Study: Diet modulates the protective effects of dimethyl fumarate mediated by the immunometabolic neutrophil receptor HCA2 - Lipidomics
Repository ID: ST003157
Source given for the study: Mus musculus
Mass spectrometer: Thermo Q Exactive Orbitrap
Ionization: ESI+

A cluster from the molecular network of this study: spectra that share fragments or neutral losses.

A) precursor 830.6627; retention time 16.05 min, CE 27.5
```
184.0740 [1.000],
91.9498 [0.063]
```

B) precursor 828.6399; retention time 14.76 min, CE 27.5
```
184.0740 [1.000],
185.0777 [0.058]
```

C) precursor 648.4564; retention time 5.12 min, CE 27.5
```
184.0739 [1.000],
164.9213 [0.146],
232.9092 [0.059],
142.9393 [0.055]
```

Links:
A - B: 2.0228 (+H2)
B - C: 180.1835 (+C13H24)

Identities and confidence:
B: Ion C47H91NO8P+, likely [M+H]+ of C47H90NO8P; structure open. Class: Glycerophospholipids. (p = 0.98)
A: The ion is C47H93NO8P+. Class: Glycerophospholipids.
C: Level 3: PC 26:1 | C34H66NO8P | [M+H]+.
